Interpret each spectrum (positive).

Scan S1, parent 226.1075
90.9766 -> 7; 123.0442 -> 12 <C7H7O2+>; 131.0495 -> 12 <C9H7O+ (C2H9NO3 lost)>; 147.0444 -> 8 <C9H7O2+ (C2H9NO2 lost)>; 149.0599 -> 100 <C9H9O2+ (C2H7NO2 lost)>; 150.0632 -> 10
154.1230 -> 5 <C9H16NO+ (C2O3 lost)>; 191.0706 -> 23 <C11H11O3+ (H2O + NH3 lost)>; 208.1337 -> 5; 209.0812 -> 44 <C11H13O4+ (NH3 lost)>
Annotation: The ion is C11H16NO4+. RT 144 s.

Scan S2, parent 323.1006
70.0654 -> 14 <C4H8N+>; 72.0810 -> 16 <C4H10N+>; 84.0809 -> 28 <C5H10N+>; 86.0965 -> 13; 114.1029 -> 16; 130.0865 -> 8 <C6H12NO2+>
131.0529 -> 9; 209.1177 -> 8 <C13H16NNa+•>; 227.1279 -> 15; 323.1002 -> 100 <C16H16N2NaO4+ (precursor)>
Annotation: Ion C16H16N2NaO4+, likely [M+Na]+ of C16H16N2O4; structure open. Class: Benzene and substituted derivatives. This ion alone may not settle the call. RT 138 s.

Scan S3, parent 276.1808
70.0654 -> 38 <C4H8N+>; 71.0494 -> 16 <C4H7O+>; 86.0965 -> 11 <C5H12N+>; 88.0758 -> 12 <C4H10NO+>; 97.1012 -> 8 <C7H13+>; 134.0814 -> 100 <C5H12NO3+>
135.0849 -> 8; 212.1648 -> 10 <C12H22NO2+ (CH2O2 + H2O lost)>; 258.1701 -> 22 <C13H24NO4+ (H2O lost)>; 276.1804 -> 19 <C13H26NO5+ (precursor)>
Annotation: Ion C13H26NO5+, likely [M+H]+ of C13H25NO5; structure open. RT 139 s.

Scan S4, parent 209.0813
103.0543 -> 5 <C8H7+>; 120.0810 -> 11; 123.0443 -> 21 <C7H7O2+ (C4H6O2 lost)>; 131.0495 -> 45 <C9H7O+ (C2H6O3 lost)>; 147.0443 -> 8 <C9H7O2+ (C2H6O2 lost)>; 149.0599 -> 100 <C9H9O2+ (C2H4O2 lost)>
150.0632 -> 12; 191.0707 -> 5 <C11H11O3+ (H2O lost)>
Annotation: Precursor ion composition C11H13O4+; no structure assigned. Co-elutes with S1, which gives this ion as a fragment: possibly formed in the source. RT 144 s.

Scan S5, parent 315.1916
144.0658 -> 23 <C6H10NO3+>; 154.1228 -> 44 <C9H16NO+>; 166.1228 -> 37 <C10H16NO+>; 196.1337 -> 29 <C11H18NO2+>; 220.1333 -> 25 <C13H18NO2+ (C2H9NO3 lost)>; 232.1332 -> 21 <C14H18NO2+ (CH9NO3 lost)>
261.1598 -> 100 <C15H21N2O2+ (3 H2O lost)>; 262.1438 -> 25 <C15H20NO3+ (2 H2O + NH3 lost)>; 280.1544 -> 27 <C15H22NO4+ (H2O + NH3 lost)>; 297.1809 -> 18 <C15H25N2O4+ (H2O lost)>
Annotation: Tentative composition C15H27N2O5+. RT 144 s.

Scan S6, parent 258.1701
95.0855 -> 5 <C7H11+>; 180.1385 -> 100 <C11H18NO+ (C2H6O3 lost)>; 181.1419 -> 14; 208.1336 -> 6 <C12H18NO2+ (CH6O2 lost)>; 240.1593 -> 5 <C13H22NO3+ (H2O lost)>; 258.1701 -> 46 <C13H24NO4+ (precursor)>
Annotation: The ion is C13H24NO4+. Class: Carboxylic acids and derivatives. RT 141 s.

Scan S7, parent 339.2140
60.0561 -> 18; 70.0654 -> 18 <C4H8N+>; 84.0808 -> 16 <C5H10N+>; 86.0965 -> 15 <C5H12N+>; 113.0823 -> 37 <C4H9N4+>; 114.1026 -> 14 <C5H12N3+>
124.0759 -> 11 <C7H10NO+>; 130.1091 -> 100; 198.1354 -> 23 <C8H16N5O+>; 321.2032 -> 16 <C15H25N6O2+ (H2O lost)>
Annotation: Ion C15H27N6O3+; neutral C15H26N6O3, RDBE 6; structure open. RT 139 s.

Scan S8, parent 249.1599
86.0964 -> 4 <C5H12N+>; 93.0699 -> 4 <C7H9+>; 95.0604 -> 40 <C5H7N2+>; 95.0856 -> 17 <C7H11+>; 96.0444 -> 13 <C5H6NO+>; 119.0857 -> 11 <C9H11+>
137.0964 -> 5 <C9H13O+>; 155.1069 -> 4 <C9H15O2+ (C5H6N2 lost)>; 232.1083 -> 3; 249.1597 -> 100 <C14H21N2O2+ (precursor)>
Annotation: Ion C14H21N2O2+, likely [M+H]+ of C14H20N2O2; structure open. RT 147 s.

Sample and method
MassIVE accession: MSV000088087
